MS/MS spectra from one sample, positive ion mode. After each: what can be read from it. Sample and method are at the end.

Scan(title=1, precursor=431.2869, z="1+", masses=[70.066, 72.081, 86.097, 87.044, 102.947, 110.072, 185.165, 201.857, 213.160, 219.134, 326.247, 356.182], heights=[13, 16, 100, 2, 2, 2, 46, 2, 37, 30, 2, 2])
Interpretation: C20H39N4O6+; most likely C20H38N4O6 as [M+H]+. No structure assigned. Class: Polypeptides. Confidence 0.99. Retention time: 2.5 min.

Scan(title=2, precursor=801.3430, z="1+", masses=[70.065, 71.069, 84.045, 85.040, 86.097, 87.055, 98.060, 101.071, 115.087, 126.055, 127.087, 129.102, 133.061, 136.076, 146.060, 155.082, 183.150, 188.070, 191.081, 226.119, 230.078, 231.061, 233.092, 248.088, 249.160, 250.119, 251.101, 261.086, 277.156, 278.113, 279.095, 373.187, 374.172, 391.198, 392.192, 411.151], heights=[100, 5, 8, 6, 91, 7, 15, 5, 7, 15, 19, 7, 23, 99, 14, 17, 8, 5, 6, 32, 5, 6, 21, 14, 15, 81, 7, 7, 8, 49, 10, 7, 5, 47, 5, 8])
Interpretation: The ion is C36H49N8O13+. Class: Polypeptides. Confidence 0.98. Retention time: 2.6 min.

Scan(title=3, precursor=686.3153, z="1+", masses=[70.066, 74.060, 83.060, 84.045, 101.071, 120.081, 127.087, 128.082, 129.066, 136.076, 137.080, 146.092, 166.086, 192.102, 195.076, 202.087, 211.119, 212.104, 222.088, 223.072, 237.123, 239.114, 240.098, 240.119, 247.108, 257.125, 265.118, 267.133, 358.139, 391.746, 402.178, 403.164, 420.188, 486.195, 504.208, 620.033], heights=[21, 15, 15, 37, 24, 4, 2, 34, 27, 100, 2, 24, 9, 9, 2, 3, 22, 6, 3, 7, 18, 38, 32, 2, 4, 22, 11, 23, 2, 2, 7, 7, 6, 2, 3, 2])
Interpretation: C32H44N7O10+; most likely C32H43N7O10 as [M+H]+. No structure assigned. Class: Polypeptides. Confidence 1.00. Retention time: 2.8 min.
Possible structures for C32H43N7O10 [M+H]+ (probability): 21% CC(O)C(NC(=O)C(Cc1ccc(O)cc1)NC(=O)C(CCC(N)=O)NC(=O)C(N)CCC(N)=O)C(=O)NC(Cc1ccccc1)C(=O)O (in silico); 79% none of these

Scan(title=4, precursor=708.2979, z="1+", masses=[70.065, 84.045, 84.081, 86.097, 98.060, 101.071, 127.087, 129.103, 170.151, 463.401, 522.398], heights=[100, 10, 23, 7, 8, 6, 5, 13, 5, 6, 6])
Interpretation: C32H43N7NaO10+; most likely C32H43N7O10 as [M+Na]+. No structure assigned. Class: Polypeptides. Another ion of the same compound would help confirm this. Confidence 0.90. Retention time: 2.8 min.

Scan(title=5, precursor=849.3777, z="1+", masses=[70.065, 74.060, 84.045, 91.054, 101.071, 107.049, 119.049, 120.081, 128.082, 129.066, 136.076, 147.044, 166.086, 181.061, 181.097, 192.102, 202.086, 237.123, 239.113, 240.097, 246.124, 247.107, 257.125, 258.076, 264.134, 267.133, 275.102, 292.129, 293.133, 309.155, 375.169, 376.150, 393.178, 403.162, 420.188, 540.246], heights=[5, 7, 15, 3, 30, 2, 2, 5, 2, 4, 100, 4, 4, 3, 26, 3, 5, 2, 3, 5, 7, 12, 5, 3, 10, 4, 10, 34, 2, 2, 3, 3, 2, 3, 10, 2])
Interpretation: The ion is C41H53N8O12+. Class: Polypeptides. Confidence 0.97. Retention time: 3.0 min.

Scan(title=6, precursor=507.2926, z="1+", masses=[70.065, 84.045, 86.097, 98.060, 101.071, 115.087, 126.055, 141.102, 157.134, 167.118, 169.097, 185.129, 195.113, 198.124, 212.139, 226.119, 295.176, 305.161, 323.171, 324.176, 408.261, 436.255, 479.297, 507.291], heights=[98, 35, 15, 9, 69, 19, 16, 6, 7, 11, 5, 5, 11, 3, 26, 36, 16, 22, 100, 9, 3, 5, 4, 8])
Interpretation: C24H39N6O6+; most likely C24H38N6O6 as [M+H]+. No structure assigned. Class: Carboxylic acids and derivatives. Confidence 1.00. Retention time: 3.2 min.

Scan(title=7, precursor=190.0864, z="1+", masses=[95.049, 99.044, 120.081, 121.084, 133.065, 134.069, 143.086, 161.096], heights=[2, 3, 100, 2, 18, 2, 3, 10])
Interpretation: The ion is C11H12NO2+. Confidence 1.00. Retention time: 4.2 min.
Possible structures for C11H13NO3 [M+H-H2O]+ (probability): 30% N-acetylphenylalanine, CC(=O)NC(Cc1ccccc1)C(=O)O; 70% none of these

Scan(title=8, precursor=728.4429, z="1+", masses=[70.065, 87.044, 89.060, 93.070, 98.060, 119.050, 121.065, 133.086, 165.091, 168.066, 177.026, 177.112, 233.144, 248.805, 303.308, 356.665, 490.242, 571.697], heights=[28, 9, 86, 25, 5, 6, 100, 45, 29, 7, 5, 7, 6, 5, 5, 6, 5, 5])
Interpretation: The ion is C34H66NO15+. Class: Phenol ethers. Confidence 0.96. Retention time: 4.4 min.

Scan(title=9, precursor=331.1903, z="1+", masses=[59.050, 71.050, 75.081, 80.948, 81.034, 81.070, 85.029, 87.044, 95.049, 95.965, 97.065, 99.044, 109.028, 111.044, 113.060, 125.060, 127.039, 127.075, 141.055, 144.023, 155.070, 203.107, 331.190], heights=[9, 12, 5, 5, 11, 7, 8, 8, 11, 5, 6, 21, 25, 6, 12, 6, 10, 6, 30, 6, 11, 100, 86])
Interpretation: The ion is C20H27O4+. Confidence 1.00. Retention time: 4.6 min.

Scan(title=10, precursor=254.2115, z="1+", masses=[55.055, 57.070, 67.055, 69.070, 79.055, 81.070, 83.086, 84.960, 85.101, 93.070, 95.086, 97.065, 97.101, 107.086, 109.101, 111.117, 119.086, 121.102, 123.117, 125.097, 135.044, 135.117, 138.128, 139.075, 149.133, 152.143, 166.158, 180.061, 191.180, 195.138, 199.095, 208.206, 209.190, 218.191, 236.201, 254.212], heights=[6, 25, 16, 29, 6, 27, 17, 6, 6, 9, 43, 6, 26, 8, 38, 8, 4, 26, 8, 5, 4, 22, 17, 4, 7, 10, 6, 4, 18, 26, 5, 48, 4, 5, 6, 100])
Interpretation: The ion is C15H28NO2+. Confidence 0.99. Retention time: 5.0 min.

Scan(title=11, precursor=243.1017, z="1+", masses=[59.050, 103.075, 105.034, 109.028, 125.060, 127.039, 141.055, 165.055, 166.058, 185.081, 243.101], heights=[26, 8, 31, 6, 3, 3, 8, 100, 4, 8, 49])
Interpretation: The ion is C15H15O3+. Class: Benzene and substituted derivatives. Confidence 1.00. Retention time: 5.3 min.

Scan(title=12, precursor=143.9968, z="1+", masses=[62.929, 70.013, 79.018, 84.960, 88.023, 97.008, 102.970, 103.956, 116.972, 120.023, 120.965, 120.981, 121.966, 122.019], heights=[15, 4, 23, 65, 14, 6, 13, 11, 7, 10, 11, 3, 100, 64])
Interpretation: No confident match or formula. Retention time: 5.9 min.

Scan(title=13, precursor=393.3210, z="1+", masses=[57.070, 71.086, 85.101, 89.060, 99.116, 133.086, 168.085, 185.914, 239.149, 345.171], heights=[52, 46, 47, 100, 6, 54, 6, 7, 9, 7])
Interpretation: The ion is C21H45O6+. Class: Organooxygen compounds. Confidence 1.00. Retention time: 6.3 min.

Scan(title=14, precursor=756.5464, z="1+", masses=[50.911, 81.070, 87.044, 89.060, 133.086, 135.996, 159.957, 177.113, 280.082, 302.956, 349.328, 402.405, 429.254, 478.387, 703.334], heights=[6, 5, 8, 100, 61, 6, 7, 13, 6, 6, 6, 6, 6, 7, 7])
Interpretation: The ion is C38H78NO13+. Confidence 0.97. Retention time: 6.5 min.

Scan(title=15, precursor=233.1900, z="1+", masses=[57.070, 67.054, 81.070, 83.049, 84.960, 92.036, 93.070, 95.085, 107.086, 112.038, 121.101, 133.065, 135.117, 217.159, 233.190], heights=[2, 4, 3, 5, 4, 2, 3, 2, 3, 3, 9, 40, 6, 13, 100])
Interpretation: The ion is C16H25O+. Confidence 1.00. Retention time: 6.9 min.

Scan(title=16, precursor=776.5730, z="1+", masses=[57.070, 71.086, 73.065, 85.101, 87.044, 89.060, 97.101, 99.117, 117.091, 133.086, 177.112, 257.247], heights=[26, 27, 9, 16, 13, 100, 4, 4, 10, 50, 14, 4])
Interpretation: C38H82NO14+; most likely C38H78O14 as [M+NH4]+. No structure assigned. Class: Organooxygen compounds. Confidence 0.93. Retention time: 7.0 min.
Possible structures for C38H78O14 [M+NH4]+ (probability): 47% CCCCCCCCCCCCOCCOCCOCCOCCOCCOCCOCCOCCOCCOCCOCCOCCOCCO; 53% none of these

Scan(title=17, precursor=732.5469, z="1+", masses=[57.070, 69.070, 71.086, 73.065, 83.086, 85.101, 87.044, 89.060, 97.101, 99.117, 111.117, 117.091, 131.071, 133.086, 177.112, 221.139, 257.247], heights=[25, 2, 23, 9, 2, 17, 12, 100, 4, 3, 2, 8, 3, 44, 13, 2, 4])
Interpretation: C36H78NO13+; most likely C36H74O13 as [M+NH4]+. No structure assigned. Class: Organooxygen compounds. Confidence 0.91. Retention time: 7.0 min.
Possible structures for C36H74O13 [M+NH4]+ (probability): 46% CCCCCCCCCCCCOCCOCCOCCOCCOCCOCCOCCOCCOCCOCCOCCOCCO; 54% none of these

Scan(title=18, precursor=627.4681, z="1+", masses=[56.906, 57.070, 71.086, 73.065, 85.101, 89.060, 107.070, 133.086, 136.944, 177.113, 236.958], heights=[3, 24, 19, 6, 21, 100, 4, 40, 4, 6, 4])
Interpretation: The ion is C32H67O11+. Class: Organooxygen compounds. Confidence 0.98. Retention time: 7.1 min.

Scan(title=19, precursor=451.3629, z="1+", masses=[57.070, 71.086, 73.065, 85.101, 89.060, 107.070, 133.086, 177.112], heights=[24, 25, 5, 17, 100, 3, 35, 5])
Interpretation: The ion is C24H51O7+. Class: Organooxygen compounds. Confidence 1.00. Retention time: 7.1 min.

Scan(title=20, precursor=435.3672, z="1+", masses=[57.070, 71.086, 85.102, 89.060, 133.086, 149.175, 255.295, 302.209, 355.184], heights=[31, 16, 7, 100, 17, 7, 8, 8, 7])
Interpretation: C24H51O6+; most likely C24H50O6 as [M+H]+. No structure assigned. Confidence 0.97. Retention time: 7.9 min.
Possible structures for C24H50O6 [M+H]+ (probability): 49% CCCCCCCCCCCCCCOCCOCCOCCOCCOCCO; 51% none of these

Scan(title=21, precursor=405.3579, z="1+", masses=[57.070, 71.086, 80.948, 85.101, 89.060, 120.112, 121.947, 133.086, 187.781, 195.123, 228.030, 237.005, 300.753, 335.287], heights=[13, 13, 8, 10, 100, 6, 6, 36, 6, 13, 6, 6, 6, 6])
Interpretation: C23H49O5+; most likely C23H48O5 as [M+H]+. No structure assigned. Class: Organooxygen compounds. Confidence 0.94. Retention time: 8.3 min.
Possible structures for C23H48O5 [M+H]+ (probability): 30% 2-[2-[2-(2-pentadecoxyethoxy)ethoxy]ethoxy]ethanol, CCCCCCCCCCCCCCCOCCOCCOCCOCCO; 4% CC(C)CCCC(C)CCCC(C)CCOCCOCCOCCOCCO; 66% none of these

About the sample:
Organism or sample type: Homo sapiens
MS platform: Q Exactive
Material: saliva
Time: 16:00 h
Extract: 80% methanol
Project: SEED - Saliva Dataset
Keywords: saliva, human, SEED
